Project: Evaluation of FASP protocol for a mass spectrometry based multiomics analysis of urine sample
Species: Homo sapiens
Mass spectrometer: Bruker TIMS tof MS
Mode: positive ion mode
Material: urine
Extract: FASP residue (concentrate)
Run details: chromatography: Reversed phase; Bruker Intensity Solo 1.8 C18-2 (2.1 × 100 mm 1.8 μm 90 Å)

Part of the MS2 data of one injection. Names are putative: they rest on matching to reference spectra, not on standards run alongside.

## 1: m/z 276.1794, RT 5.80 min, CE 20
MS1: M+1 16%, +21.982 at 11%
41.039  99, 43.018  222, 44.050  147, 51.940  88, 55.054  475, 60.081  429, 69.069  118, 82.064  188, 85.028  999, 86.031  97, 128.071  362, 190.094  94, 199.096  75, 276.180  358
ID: Fragments are those of a acylcarnitine. Mass fits CAR 6:0;O, C13H25NO5, as [M+H]+.
Fragment ions: 41.039 = C3H5+; 43.018 = C2H3O+; 44.050 = C2H6N+; 55.054 = C4H7+; 60.081 = C3H10N+; 69.069 = C5H9+; 82.064 = C5H8N+; 85.028 = C4H5O2+; 128.071 = C6H10NO2+; 199.096 = C10H15O4+; 276.180 = C13H26NO5+ precursor

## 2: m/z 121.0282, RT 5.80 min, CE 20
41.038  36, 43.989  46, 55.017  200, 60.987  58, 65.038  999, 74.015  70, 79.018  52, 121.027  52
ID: Ion formula probably C7H5O2+. Estimated probability 0.65.
Fragment ions: 55.017 = C3H3O+; 65.038 = C5H5+; 79.018 = C5H3O+; 121.027 = C7H5O2+ precursor

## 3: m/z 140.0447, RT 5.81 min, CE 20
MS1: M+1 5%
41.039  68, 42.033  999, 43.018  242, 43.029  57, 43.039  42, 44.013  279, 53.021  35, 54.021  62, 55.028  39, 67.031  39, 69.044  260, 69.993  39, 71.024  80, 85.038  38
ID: Ion formula C5H6N3O2+; adduct and structure open. May be an in-source fragment. Estimated probability 1.00.
Fragment ions: 41.039 = C3H5+; 42.033 = C2H4N+; 43.018 = C2H3O+; 44.013 = CH2NO+; 69.044 = C3H5N2+; 71.024 = C2H3N2O+

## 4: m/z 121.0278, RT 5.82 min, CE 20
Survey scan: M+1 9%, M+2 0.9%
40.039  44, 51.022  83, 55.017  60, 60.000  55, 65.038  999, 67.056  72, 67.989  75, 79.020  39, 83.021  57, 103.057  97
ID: Ion formula C7H5O2+; adduct and structure open. May be an in-source fragment. Estimated probability 0.96.
Fragment ions: 51.022 = C4H3+; 55.017 = C3H3O+; 65.038 = C5H5+

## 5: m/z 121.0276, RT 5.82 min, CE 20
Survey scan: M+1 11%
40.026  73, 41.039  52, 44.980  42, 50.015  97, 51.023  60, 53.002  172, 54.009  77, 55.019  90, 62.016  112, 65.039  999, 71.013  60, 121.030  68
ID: Ion formula C7H5O2+; adduct and structure open. Estimated probability 1.00.
Fragment ions: 51.023 = C4H3+; 53.002 = C3HO+; 65.039 = C5H5+; 71.013 = C3H3O2+

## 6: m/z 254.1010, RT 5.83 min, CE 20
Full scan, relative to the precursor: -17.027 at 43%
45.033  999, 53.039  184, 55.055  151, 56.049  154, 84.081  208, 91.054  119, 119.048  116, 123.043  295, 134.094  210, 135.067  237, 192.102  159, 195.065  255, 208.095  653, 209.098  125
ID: Ion C12H16NO5+, likely [M+H]+ of C12H15NO5; structure open. Likely class: Carboxylic acids and derivatives. Estimated probability 0.94.
Fragment ions: 45.033 = C2H5O+; 53.039 = C4H5+; 55.055 = C4H7+; 56.049 = C3H6N+; 84.081 = C5H10N+; 91.054 = C7H7+; 123.043 = C7H7O2+; 135.067 = C8H9NO+•; 195.065 = C10H11O4+; 208.095 = C11H14NO3+

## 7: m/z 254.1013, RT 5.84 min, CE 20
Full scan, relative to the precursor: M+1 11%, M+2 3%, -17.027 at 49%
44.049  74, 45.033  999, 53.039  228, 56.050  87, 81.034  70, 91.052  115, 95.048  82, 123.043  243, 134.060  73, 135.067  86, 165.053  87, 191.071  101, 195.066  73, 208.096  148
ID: Ion C12H16NO5+, likely [M+H]+ of C12H15NO5; structure open. Likely class: Carboxylic acids and derivatives. Estimated probability 0.94.
Fragment ions: 44.049 = C2H6N+; 45.033 = C2H5O+; 53.039 = C4H5+; 56.050 = C3H6N+; 81.034 = C5H5O+; 95.048 = C6H7O+; 123.043 = C7H7O2+; 134.060 = C8H8NO+; 208.096 = C11H14NO3+

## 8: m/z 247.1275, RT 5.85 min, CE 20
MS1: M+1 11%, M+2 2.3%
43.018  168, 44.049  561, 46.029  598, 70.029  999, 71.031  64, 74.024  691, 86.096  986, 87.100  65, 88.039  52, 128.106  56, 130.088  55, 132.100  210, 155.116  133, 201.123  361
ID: Ion C10H19N2O5+, likely [M+H]+ of C10H18N2O5; structure open. Estimated probability 0.98.
Fragment ions: 43.018 = C2H3O+; 44.049 = C2H6N+; 46.029 = CH4NO+; 70.029 = C3H4NO+; 74.024 = C2H4NO2+; 86.096 = C5H12N+; 88.039 = C3H6NO2+; 128.106 = C7H14NO+; 155.116 = C8H15N2O+; 201.123 = C9H17N2O3+
Candidates for C10H18N2O5 [M+H]+, with the chance of each: beta-Aspartylleucine, CC(C)CC(NC(=O)CC(N)C(=O)O)C(=O)O: 0.35; not listed: 0.65

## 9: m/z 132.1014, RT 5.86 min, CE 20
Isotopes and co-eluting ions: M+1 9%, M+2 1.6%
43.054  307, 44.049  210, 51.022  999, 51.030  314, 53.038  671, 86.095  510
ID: Ion formula C6H14NO2+; adduct and structure open. Estimated probability 1.00.
Fragment ions: 43.054 = C3H7+; 44.049 = C2H6N+; 51.022 = C4H3+; 53.038 = C4H5+; 86.095 = C5H12N+
Candidates for C6H13NO2 [M+H]+, with the chance of each: Leucine, CC(C)CC(N)C(=O)O: 0.12; Isoleucine, CCC(C)C(N)C(=O)O: 0.04; N-Methylvaline, CNC(C(=O)O)C(C)C: 0.04; not listed: 0.80

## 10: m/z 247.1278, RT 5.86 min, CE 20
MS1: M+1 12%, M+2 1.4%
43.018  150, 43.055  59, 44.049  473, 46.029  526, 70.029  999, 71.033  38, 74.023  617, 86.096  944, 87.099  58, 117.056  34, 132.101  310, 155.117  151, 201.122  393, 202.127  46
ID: Ion C10H19N2O5+, likely [M+H]+ of C10H18N2O5; structure open. Estimated probability 0.97.
Fragment ions: 43.018 = C2H3O+; 43.055 = C3H7+; 44.049 = C2H6N+; 46.029 = CH4NO+; 70.029 = C3H4NO+; 74.023 = C2H4NO2+; 86.096 = C5H12N+; 132.101 = C6H14NO2+; 155.117 = C8H15N2O+; 201.122 = C9H17N2O3+
Candidates for C10H18N2O5 [M+H]+, with the chance of each: beta-Aspartylleucine, CC(C)CC(NC(=O)CC(N)C(=O)O)C(=O)O: 0.50; not listed: 0.50

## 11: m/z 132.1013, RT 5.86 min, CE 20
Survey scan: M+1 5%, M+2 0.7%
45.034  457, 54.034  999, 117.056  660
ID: Ion formula C6H14NO2+; adduct and structure open. Estimated probability 0.98.
Fragment ions: 45.034 = C2H5O+; 54.034 = C3H4N+

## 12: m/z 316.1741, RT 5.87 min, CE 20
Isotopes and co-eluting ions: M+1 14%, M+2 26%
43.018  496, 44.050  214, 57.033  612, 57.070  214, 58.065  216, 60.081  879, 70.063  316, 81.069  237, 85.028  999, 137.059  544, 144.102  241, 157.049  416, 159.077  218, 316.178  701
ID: CAR 8:2;O2, C15H25NO6, [M+H]+; acylcarnitine by its class-specific fragments.
Fragment ions: 43.018 = C2H3O+; 44.050 = C2H6N+; 57.033 = C3H5O+; 57.070 = C4H9+; 58.065 = C3H8N+; 60.081 = C3H10N+; 81.069 = C6H9+; 85.028 = C4H5O2+; 137.059 = C8H9O2+; 144.102 = C7H14NO2+; 157.049 = C7H9O4+

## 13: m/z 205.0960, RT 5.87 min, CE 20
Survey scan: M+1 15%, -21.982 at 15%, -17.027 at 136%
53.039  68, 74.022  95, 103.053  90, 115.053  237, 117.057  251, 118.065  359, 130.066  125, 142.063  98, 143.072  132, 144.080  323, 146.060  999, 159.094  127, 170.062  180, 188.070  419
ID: Level 2: Tryptophan | C11H12N2O2 | [M+H]+ | NC(Cc1c[nH]c2ccccc12)C(=O)O. (Organoheterocyclic compounds > Indoles and derivatives).
Fragment ions: 115.053 = C9H7+; 117.057 = C8H7N+•; 118.065 = C8H8N+ (*c1c[nH]c2ccccc12); 143.072 = C10H9N+•; 144.080 = C10H10N+; 146.060 = C9H8NO+; 188.070 = C11H10NO2+

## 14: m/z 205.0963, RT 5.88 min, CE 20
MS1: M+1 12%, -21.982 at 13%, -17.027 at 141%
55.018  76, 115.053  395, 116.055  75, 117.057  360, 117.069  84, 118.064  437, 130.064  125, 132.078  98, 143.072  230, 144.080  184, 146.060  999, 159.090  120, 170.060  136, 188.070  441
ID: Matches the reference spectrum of Tryptophan. Formula C11H12N2O2, ion [M+H]+, structure NC(Cc1c[nH]c2ccccc12)C(=O)O. (Organoheterocyclic compounds > Indoles and derivatives).
Fragment ions: 115.053 = C9H7+; 117.057 = C8H7N+•; 117.069 = C9H9+; 118.064 = C8H8N+ (*c1c[nH]c2ccccc12); 130.064 = C9H8N+ indolylmethyl (quinolinium); 143.072 = C10H9N+•; 144.080 = C10H10N+; 146.060 = C9H8NO+; 170.060 = C11H8NO+; 188.070 = C11H10NO2+

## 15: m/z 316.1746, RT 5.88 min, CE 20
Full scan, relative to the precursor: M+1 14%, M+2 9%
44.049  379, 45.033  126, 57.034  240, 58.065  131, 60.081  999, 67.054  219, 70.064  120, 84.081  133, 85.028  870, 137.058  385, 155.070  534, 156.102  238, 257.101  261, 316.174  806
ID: Lipid: CAR 8:2;O2 (C15H25NO6, [M+H]+).
Fragment ions: 44.049 = C2H6N+; 45.033 = C2H5O+; 57.034 = C3H5O+; 58.065 = C3H8N+; 60.081 = C3H10N+; 67.054 = C5H7+; 70.064 = C4H8N+; 84.081 = C5H10N+; 85.028 = C4H5O2+; 137.058 = C8H9O2+; 155.070 = C8H11O3+; 156.102 = C8H14NO2+; 257.101 = C12H17O6+; 316.174 = C15H26NO6+ precursor

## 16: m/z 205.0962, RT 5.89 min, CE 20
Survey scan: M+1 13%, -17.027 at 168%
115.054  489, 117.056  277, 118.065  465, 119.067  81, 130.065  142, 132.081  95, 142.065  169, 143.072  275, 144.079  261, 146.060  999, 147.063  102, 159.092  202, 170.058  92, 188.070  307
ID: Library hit: Tryptophan; C11H12N2O2; [M+H]+; NC(Cc1c[nH]c2ccccc12)C(=O)O. Class: Organoheterocyclic compounds / Indoles and derivatives.
Fragment ions: 115.054 = C9H7+; 117.056 = C8H7N+•; 118.065 = C8H8N+ (*c1c[nH]c2ccccc12); 130.065 = C9H8N+ indolylmethyl (quinolinium); 132.081 = C9H10N+ (*Cc1c[nH]c2ccccc12); 142.065 = C10H8N+; 143.072 = C10H9N+•; 146.060 = C9H8NO+; 188.070 = C11H10NO2+

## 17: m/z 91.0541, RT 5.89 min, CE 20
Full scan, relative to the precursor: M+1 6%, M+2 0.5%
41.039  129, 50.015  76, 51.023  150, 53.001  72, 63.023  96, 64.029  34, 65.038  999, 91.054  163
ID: Ion formula C7H7+; adduct and structure open. Estimated probability 0.99.
Fragment ions: 41.039 = C3H5+; 51.023 = C4H3+; 63.023 = C5H3+; 65.038 = C5H5+; 91.054 = C7H7+ precursor

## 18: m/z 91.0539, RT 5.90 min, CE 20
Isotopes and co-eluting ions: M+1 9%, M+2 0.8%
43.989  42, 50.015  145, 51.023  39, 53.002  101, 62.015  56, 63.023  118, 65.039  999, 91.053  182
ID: Ion formula C7H7+; adduct and structure open. Estimated probability 0.99.
Fragment ions: 50.015 = C4H2+•; 63.023 = C5H3+; 65.039 = C5H5+; 91.053 = C7H7+ precursor

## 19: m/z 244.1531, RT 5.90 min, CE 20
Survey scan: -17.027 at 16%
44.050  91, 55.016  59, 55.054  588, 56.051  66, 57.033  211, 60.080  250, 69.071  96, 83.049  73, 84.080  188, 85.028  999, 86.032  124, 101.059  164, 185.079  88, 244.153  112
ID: Fragments are those of a acylcarnitine. Mass fits CAR 5:1, C12H21NO4, as [M+H]+. Double-bond position and branching are not determined.
Fragment ions: 44.050 = C2H6N+; 55.054 = C4H7+; 57.033 = C3H5O+; 60.080 = C3H10N+; 83.049 = C5H7O+; 84.080 = C5H10N+; 85.028 = C4H5O2+; 101.059 = C5H9O2+; 185.079 = C9H13O4+; 244.153 = C12H22NO4+ precursor

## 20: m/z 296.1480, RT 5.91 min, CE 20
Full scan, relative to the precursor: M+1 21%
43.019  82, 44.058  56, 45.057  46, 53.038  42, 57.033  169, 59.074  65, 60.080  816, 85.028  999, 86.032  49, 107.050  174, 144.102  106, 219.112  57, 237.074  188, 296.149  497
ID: Ion formula C15H22NO5+; adduct and structure open. Likely class: Fatty Acyls. Estimated probability 1.00.
Fragment ions: 53.038 = C4H5+; 57.033 = C3H5O+; 60.080 = C3H10N+; 85.028 = C4H5O2+; 144.102 = C7H14NO2+; 296.149 = C15H22NO5+ precursor
Candidates for C15H21NO5 [M+H]+, with the chance of each: 4-hydroxyphenylacetoylcarnitine, C[N+](C)(C)CC(CC(=O)[O-])OC(=O)Cc1ccc(O)cc1: 0.27; C[N+](C)(C)CC(CC(=O)[O-])OC(=O)Cc1cccc(O)c1 (in silico): 0.03; not listed: 0.70

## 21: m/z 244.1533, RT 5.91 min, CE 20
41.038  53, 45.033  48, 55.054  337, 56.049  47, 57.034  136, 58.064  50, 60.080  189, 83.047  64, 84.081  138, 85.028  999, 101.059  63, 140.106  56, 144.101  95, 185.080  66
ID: Level 3: CAR 5:1 | C12H21NO4 | [M+H]+.
Fragment ions: 41.038 = C3H5+; 45.033 = C2H5O+; 55.054 = C4H7+; 56.049 = C3H6N+; 60.080 = C3H10N+; 84.081 = C5H10N+; 85.028 = C4H5O2+; 101.059 = C5H9O2+; 140.106 = C8H14NO+; 144.101 = C7H14NO2+; 185.080 = C9H13O4+

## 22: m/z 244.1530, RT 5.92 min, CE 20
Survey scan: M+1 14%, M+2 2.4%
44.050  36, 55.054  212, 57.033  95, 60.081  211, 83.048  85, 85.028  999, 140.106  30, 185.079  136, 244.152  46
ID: C12H22NO4, seen as [M]+: CAR 5:1. Compound class: acylcarnitine.
Fragment ions: 55.054 = C4H7+; 57.033 = C3H5O+; 60.081 = C3H10N+; 83.048 = C5H7O+; 85.028 = C4H5O2+; 244.152 = C12H22NO4+ precursor

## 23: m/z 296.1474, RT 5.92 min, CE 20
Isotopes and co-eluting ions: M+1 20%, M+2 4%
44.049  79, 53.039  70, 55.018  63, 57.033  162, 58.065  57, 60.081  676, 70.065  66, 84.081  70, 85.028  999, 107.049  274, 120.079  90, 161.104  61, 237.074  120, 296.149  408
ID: Ion formula C15H22NO5+; adduct and structure open. Estimated probability 1.00.
Fragment ions: 44.049 = C2H6N+; 53.039 = C4H5+; 55.018 = C3H3O+; 57.033 = C3H5O+; 58.065 = C3H8N+; 60.081 = C3H10N+; 70.065 = C4H8N+; 84.081 = C5H10N+; 85.028 = C4H5O2+; 107.049 = C7H7O+; 237.074 = C12H13O5+; 296.149 = C15H22NO5+ precursor
Candidates for C15H21NO5 [M+H]+, with the chance of each: 4-hydroxyphenylacetoylcarnitine, C[N+](C)(C)CC(CC(=O)[O-])OC(=O)Cc1ccc(O)cc1: 0.27; C[N+](C)(C)CC(CC(=O)[O-])OC(=O)Cc1cccc(O)c1 (in silico): 0.03; not listed: 0.70

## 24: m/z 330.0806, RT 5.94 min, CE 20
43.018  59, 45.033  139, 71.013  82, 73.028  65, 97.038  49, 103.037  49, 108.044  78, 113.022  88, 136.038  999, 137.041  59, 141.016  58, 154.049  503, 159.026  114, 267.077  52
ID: Ion formula C13H16NO9+; adduct and structure open. Likely class: Organooxygen compounds. Estimated probability 0.96.
Fragment ions: 43.018 = C2H3O+; 45.033 = C2H5O+; 71.013 = C3H3O2+; 73.028 = C3H5O2+; 108.044 = C6H6NO+; 136.038 = C7H6NO2+; 154.049 = C7H8NO3+

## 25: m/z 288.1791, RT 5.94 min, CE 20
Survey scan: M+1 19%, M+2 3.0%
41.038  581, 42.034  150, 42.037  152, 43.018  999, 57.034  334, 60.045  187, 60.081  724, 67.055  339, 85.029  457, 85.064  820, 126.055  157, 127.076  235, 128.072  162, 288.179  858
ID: acylcarnitine; CAR 7:1;O; C14H25NO5; [M+H]+.
Fragment ions: 41.038 = C3H5+; 42.034 = C2H4N+; 43.018 = C2H3O+; 57.034 = C3H5O+; 60.045 = C2H6NO+; 60.081 = C3H10N+; 85.029 = C4H5O2+; 85.064 = C5H9O+; 126.055 = C6H8NO2+; 288.179 = C14H26NO5+ precursor

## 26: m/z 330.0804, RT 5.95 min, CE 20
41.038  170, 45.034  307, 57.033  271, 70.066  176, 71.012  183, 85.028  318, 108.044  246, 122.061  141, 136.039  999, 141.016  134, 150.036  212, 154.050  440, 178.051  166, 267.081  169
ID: Ion formula C13H16NO9+; adduct and structure open. Estimated probability 0.90.
Fragment ions: 41.038 = C3H5+; 45.034 = C2H5O+; 57.033 = C3H5O+; 70.066 = C4H8N+; 71.012 = C3H3O2+; 85.028 = C4H5O2+; 108.044 = C6H6NO+; 136.039 = C7H6NO2+; 154.050 = C7H8NO3+

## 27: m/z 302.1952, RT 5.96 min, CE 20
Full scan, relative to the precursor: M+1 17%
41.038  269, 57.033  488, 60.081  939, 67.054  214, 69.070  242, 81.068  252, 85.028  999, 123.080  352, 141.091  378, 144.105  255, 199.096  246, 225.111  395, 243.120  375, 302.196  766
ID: acylcarnitine; CAR 8:1;O; C15H27NO5; [M+H]+.
Fragment ions: 41.038 = C3H5+; 57.033 = C3H5O+; 60.081 = C3H10N+; 67.054 = C5H7+; 69.070 = C5H9+; 85.028 = C4H5O2+; 123.080 = C8H11O+; 141.091 = C8H13O2+; 199.096 = C10H15O4+; 225.111 = C12H17O4+; 302.196 = C15H28NO5+ precursor

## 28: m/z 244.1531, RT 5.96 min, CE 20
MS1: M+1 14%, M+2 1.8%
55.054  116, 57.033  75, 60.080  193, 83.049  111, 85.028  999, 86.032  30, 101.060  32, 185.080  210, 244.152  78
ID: [M]+ of CAR 5:1, C12H22NO4; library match, given at the level the spectrum supports. Belongs to acylcarnitine.
Fragment ions: 55.054 = C4H7+; 57.033 = C3H5O+; 60.080 = C3H10N+; 83.049 = C5H7O+; 85.028 = C4H5O2+; 101.060 = C5H9O2+; 185.080 = C9H13O4+; 244.152 = C12H22NO4+ precursor

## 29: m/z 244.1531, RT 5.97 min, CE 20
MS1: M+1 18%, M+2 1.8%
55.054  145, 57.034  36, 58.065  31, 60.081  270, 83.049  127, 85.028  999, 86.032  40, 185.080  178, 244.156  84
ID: Ion formula C12H22NO4+; adduct and structure open. Likely class: Fatty Acyls. Estimated probability 1.00.
Fragment ions: 55.054 = C4H7+; 60.081 = C3H10N+; 83.049 = C5H7O+; 85.028 = C4H5O2+; 185.080 = C9H13O4+; 244.156 = C12H22NO4+ precursor

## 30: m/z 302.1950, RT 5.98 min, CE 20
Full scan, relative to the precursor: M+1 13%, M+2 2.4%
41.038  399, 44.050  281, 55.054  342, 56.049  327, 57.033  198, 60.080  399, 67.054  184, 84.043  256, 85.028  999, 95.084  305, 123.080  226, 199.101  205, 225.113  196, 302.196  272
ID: [M+H]+ of CAR 8:1;O, C15H27NO5 (rule-based lipid annotation).
Fragment ions: 41.038 = C3H5+; 44.050 = C2H6N+; 55.054 = C4H7+; 56.049 = C3H6N+; 57.033 = C3H5O+; 60.080 = C3H10N+; 67.054 = C5H7+; 84.043 = C4H6NO+; 85.028 = C4H5O2+; 95.084 = C7H11+; 123.080 = C8H11O+; 302.196 = C15H28NO5+ precursor

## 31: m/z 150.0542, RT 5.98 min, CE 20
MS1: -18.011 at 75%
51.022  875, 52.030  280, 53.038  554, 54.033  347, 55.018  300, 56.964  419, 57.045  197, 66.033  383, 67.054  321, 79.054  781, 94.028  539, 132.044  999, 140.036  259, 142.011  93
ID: Ion formula probably C8H8NO2+. Estimated probability 0.82.
Fragment ions: 51.022 = C4H3+; 53.038 = C4H5+; 54.033 = C3H4N+; 55.018 = C3H3O+; 66.033 = C4H4N+; 67.054 = C5H7+; 79.054 = C6H7+; 94.028 = C5H4NO+; 132.044 = C8H6NO+

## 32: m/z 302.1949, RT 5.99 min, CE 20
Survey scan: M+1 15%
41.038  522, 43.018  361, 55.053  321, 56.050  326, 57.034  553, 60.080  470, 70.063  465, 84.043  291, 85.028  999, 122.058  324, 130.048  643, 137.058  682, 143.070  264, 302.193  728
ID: Lipid: CAR 8:1;O (C15H27NO5, [M+H]+).
Fragment ions: 41.038 = C3H5+; 43.018 = C2H3O+; 55.053 = C4H7+; 56.050 = C3H6N+; 57.034 = C3H5O+; 60.080 = C3H10N+; 84.043 = C4H6NO+; 85.028 = C4H5O2+; 143.070 = C7H11O3+; 302.193 = C15H28NO5+ precursor

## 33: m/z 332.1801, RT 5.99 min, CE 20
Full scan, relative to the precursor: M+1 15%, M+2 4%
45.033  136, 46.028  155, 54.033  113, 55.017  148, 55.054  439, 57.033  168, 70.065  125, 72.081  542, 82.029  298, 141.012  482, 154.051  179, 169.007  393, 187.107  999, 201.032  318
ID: Ion C14H26N3O6+, likely [M+H]+ of C14H25N3O6; structure open. Estimated probability 0.90.
Fragment ions: 45.033 = C2H5O+; 46.028 = CH4NO+; 54.033 = C3H4N+; 55.017 = C3H3O+; 55.054 = C4H7+; 57.033 = C3H5O+; 70.065 = C4H8N+; 72.081 = C4H10N+; 82.029 = C4H4NO+; 187.107 = C8H15N2O3+
